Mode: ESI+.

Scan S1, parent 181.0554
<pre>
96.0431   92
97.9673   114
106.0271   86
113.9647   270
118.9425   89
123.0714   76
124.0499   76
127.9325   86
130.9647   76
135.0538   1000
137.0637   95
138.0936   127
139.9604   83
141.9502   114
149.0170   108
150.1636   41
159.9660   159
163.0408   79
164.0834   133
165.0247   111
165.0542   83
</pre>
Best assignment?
No confident match or formula. Observed at 1.6 min.

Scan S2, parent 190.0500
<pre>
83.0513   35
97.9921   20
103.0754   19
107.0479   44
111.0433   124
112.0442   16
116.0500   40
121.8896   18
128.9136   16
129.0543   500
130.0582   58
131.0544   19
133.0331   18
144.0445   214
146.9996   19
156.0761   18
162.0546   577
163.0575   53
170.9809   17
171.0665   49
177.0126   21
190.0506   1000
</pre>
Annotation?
Ion C10H8NO3+, likely [M+H]+ of C10H7NO3; structure open. Observed at 1.7 min.
Peak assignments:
190.0506 C10H8NO3+ (precursor)
162.0546 C9H8NO2+
144.0445 C9H6NO+
116.0500 C8H6N+

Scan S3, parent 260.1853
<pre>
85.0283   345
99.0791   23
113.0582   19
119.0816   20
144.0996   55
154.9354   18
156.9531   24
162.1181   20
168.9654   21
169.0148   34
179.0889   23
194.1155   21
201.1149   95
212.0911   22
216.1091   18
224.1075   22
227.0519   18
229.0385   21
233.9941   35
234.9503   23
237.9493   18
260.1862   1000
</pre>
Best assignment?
Ion formula C13H26NO4+; adduct and structure open. Observed at 2.5 min.
Peak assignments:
260.1862 C13H26NO4+ (precursor)
85.0283 C4H5O2+

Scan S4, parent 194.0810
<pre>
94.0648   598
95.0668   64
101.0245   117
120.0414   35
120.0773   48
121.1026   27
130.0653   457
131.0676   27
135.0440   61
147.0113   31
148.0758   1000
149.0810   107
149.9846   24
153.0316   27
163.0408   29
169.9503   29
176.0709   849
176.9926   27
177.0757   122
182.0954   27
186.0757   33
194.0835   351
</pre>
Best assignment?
Ion C10H12NO3+, likely [M+H]+ of C10H11NO3; structure open. Observed at 2.7 min.
Structure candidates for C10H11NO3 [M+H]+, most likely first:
0.48 4-(2-aminophenyl)-4-oxobutanoic acid, Nc1ccccc1C(=O)CCC(=O)O
0.52 not listed
Peak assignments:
176.0709 C10H10NO2+
148.0758 C9H10NO+
135.0440 C8H7O2+
130.0653 C9H8N+
94.0648 C6H8N+

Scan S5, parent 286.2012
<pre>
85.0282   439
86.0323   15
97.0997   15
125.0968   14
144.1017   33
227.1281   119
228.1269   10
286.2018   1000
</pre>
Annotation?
Ion formula C15H28NO4+; adduct and structure open. Observed at 3.1 min.
Peak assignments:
286.2018 C15H28NO4+ (precursor)
227.1281 C12H19O4+
144.1017 C7H14NO2+
85.0282 C4H5O2+

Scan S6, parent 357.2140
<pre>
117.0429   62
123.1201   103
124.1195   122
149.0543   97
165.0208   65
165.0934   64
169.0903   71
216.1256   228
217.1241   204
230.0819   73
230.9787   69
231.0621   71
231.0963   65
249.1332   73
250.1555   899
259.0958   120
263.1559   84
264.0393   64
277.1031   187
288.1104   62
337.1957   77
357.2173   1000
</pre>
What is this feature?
No confident match or formula. Observed at 2.8 min.

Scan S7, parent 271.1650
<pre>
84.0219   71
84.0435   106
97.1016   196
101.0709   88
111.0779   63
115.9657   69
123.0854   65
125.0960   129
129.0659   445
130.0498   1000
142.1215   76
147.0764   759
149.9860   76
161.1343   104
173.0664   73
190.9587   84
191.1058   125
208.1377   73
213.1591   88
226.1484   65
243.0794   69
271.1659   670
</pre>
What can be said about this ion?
Ion formula C13H23N2O4+; adduct and structure open. Observed at 2.9 min.
Peak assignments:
271.1659 C13H23N2O4+ (precursor)
213.1591 C11H21N2O2+
191.1058 C12H15O2+
147.0764 C5H11N2O3+
130.0498 C5H8NO3+
129.0659 C5H9N2O2+
125.0960 C8H13O+
101.0709 C4H9N2O+
97.1016 C7H13+
84.0435 C4H6NO+

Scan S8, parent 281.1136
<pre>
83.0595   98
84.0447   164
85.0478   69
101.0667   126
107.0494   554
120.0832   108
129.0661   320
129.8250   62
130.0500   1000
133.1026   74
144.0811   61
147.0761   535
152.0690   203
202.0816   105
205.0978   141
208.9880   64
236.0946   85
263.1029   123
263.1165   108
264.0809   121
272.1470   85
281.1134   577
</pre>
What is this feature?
Ion C13H17N2O5+, likely [M+H]+ of C13H16N2O5; structure open. Observed at 1.5 min.
Structure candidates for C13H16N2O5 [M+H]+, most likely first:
0.21 NC(=O)CCC(NC(=O)Cc1ccc(O)cc1)C(=O)O (in silico)
0.08 3-hydroxyphenylacetoylglutamine, NC(=O)CCC(NC(=O)Cc1cccc(O)c1)C(=O)O
0.71 not listed
Peak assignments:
281.1134 C13H17N2O5+ (precursor)
263.1029 C13H15N2O4+
205.0978 C11H13N2O2+
147.0761 C5H11N2O3+
144.0811 C10H10N+
130.0500 C5H8NO3+
129.0661 C5H9N2O2+
107.0494 C7H7O+
84.0447 C4H6NO+
83.0595 C4H7N2+

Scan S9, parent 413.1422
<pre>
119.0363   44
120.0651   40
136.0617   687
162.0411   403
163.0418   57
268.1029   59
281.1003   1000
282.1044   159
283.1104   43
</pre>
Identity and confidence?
Tentative: N6-Threonylcarbamoyladenosine (C15H20N6O8, [M+H]+), CC(O)C(NC(=O)Nc1ncnc2c1ncn2C1OC(CO)C(O)C1O)C(=O)O, or a close isomer. Observed at 1.8 min.
Peak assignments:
162.0411 C6H4N5O+
136.0617 C5H6N5+
120.0651 C4H10NO3+

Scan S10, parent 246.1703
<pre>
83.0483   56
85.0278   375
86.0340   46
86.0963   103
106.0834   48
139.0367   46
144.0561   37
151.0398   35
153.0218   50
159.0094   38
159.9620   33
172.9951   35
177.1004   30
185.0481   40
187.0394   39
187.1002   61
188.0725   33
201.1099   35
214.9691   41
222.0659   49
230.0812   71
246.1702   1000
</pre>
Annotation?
Ion formula C12H24NO4+; adduct and structure open. Observed at 1.8 min.
Peak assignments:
246.1702 C12H24NO4+ (precursor)
86.0963 C5H12N+
85.0278 C4H5O2+
83.0483 C5H7O+

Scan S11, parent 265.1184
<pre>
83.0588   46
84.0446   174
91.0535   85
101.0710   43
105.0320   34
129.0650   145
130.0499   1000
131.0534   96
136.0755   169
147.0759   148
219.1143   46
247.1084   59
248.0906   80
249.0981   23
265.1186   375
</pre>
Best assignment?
Neutral formula C13H16N2O4 ([M+H]+); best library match Phenylacetylglutamine, SMILES NC(=O)CCC(NC(=O)Cc1ccccc1)C(=O)O. Observed at 1.8 min.
Peak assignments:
265.1186 C13H17N2O4+ (precursor)
248.0906 C13H14NO4+
247.1084 C13H15N2O3+
147.0759 C5H11N2O3+ (*NC(CCC(N)=O)C(=O)O)
136.0755 C8H10NO+ (*NC(=O)Cc1ccccc1)
130.0499 C5H8NO3+ (*C(CCC(N)=O)C(=O)O)
129.0650 C5H9N2O2+
101.0710 C4H9N2O+
91.0535 C7H7+ benzyl/tropylium
84.0446 C4H6NO+

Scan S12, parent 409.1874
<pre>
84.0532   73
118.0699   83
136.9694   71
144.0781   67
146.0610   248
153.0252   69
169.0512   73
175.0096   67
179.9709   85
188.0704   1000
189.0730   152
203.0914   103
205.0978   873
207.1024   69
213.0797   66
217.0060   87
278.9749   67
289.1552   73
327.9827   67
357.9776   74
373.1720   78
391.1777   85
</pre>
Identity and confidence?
Ion formula C22H25N4O4+; adduct and structure open. Observed at 1.6 min.
Peak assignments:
391.1777 C22H23N4O3+
289.1552 C16H21N2O3+
205.0978 C11H13N2O2+
188.0704 C11H10NO2+
169.0512 C9H5N4+

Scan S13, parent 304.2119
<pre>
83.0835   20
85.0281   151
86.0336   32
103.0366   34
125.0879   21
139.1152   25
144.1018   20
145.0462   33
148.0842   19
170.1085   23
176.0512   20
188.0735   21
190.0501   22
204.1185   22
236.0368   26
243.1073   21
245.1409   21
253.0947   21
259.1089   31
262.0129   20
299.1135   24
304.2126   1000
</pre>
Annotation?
CAR 8:0;O, C15H29NO5, [M+H]+; acylcarnitine by its class-specific fragments. Observed at 2.6 min.
Peak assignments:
304.2126 C15H30NO5+ (precursor)
170.1085 C13H14+•
144.1018 C7H14NO2+
85.0281 C4H5O2+

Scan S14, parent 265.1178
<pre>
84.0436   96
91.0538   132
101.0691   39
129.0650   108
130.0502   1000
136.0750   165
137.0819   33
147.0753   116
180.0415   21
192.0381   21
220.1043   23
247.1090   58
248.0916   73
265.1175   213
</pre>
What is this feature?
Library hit: Phenylacetylglutamine; C13H16N2O4; [M+H]+; O=C(Cc1ccccc1)NC(CCC(N)=O)C(=O)O. Observed at 1.8 min.
Peak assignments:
265.1175 C13H17N2O4+ (precursor)
248.0916 C13H14NO4+
136.0750 C8H10NO+ (*NC(=O)Cc1ccccc1)
130.0502 C5H8NO3+ (*C(CCC(N)=O)C(=O)O)
129.0650 C5H9N2O2+
91.0538 C7H7+ benzyl/tropylium
84.0436 C4H6NO+

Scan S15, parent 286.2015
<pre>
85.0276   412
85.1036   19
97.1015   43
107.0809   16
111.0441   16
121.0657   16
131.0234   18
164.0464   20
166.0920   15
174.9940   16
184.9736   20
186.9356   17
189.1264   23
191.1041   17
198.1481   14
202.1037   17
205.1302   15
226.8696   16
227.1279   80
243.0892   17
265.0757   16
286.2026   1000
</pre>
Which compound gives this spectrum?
[M+H]+ of CAR 8:1, C15H27NO4 (rule-based lipid annotation). Observed at 3.1 min.
Peak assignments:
286.2026 C15H28NO4+ (precursor)
227.1279 C12H19O4+
189.1264 C13H17O+
121.0657 C8H9O+
97.1015 C7H13+
85.0276 C4H5O2+

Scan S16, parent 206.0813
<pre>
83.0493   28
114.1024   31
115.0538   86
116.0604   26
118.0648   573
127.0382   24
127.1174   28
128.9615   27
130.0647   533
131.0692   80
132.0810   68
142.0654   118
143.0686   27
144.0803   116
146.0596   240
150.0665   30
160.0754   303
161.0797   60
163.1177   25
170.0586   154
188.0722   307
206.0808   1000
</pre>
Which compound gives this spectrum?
Level 2: Indolelactic acid | C11H11NO3 | [M+H]+ | O=C(O)C(O)Cc1c[nH]c2ccccc12. Observed at 2.5 min.
Peak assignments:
206.0808 C11H12NO3+ (precursor)
160.0754 C10H10NO+
146.0596 C9H8NO+
144.0803 C10H10N+
142.0654 C10H8N+
132.0810 C9H10N+ (*Cc1c[nH]c2ccccc12)
130.0647 C9H8N+ indolylmethyl (quinolinium)
118.0648 C8H8N+ (*c1c[nH]c2ccccc12)
115.0538 C9H7+

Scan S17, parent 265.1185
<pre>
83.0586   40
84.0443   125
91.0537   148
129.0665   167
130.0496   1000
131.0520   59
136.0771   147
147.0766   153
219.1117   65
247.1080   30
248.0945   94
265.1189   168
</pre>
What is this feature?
C13H16N2O4, seen as [M+H]+. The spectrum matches Phenylacetylglutamine, NC(=O)CCC(NC(=O)Cc1ccccc1)C(=O)O (MSI level 2). Observed at 1.9 min.
Peak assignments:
265.1189 C13H17N2O4+ (precursor)
247.1080 C13H15N2O3+
147.0766 C5H11N2O3+ (*NC(CCC(N)=O)C(=O)O)
130.0496 C5H8NO3+ (*C(CCC(N)=O)C(=O)O)
129.0665 C5H9N2O2+
91.0537 C7H7+ benzyl/tropylium
84.0443 C4H6NO+

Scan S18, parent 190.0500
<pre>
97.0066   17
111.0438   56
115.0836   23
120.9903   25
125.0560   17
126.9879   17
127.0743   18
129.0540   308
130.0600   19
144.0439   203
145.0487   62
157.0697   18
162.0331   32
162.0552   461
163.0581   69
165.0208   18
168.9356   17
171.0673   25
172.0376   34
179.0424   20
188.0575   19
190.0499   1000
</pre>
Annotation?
Ion C10H8NO3+, likely [M+H]+ of C10H7NO3; structure open. Observed at 1.7 min.
Structure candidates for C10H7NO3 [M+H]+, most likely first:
0.14 8-hydroxy-2-quinolinecarboxylic acid, O=C(O)c1ccc2cccc(O)c2n1
0.04 Kynurenic acid, O=C(O)c1cc(=O)c2ccccc2[nH]1
0.82 not listed
Peak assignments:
190.0499 C10H8NO3+ (precursor)
162.0552 C9H8NO2+
144.0439 C9H6NO+

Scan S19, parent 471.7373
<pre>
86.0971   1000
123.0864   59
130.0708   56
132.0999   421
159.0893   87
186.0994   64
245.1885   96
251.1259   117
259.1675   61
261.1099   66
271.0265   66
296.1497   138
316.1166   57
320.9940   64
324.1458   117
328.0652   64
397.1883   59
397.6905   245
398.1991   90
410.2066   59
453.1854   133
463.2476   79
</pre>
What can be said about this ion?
Not annotated. Observed at 2.8 min.

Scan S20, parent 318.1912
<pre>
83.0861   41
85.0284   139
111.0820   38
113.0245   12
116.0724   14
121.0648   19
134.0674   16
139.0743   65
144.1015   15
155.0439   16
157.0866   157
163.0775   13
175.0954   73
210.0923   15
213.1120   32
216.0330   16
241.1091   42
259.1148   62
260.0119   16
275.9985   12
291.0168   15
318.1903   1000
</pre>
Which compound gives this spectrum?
Fragments are those of a acylcarnitine. Mass fits CAR 8:1;O2, C15H27NO6, as [M+H]+. Observed at 2.0 min.
Peak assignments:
318.1903 C15H28NO6+ (precursor)
213.1120 C11H17O4+
157.0866 C8H13O3+
144.1015 C7H14NO2+
139.0743 C8H11O2+
121.0648 C8H9O+
85.0284 C4H5O2+
83.0861 C6H11+

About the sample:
Sample origin: Homo sapiens
MS platform: maXis 4G
Preparation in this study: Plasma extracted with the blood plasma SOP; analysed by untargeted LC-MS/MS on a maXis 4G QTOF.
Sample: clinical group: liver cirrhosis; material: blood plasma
Title: Nobel twin study blood plasma
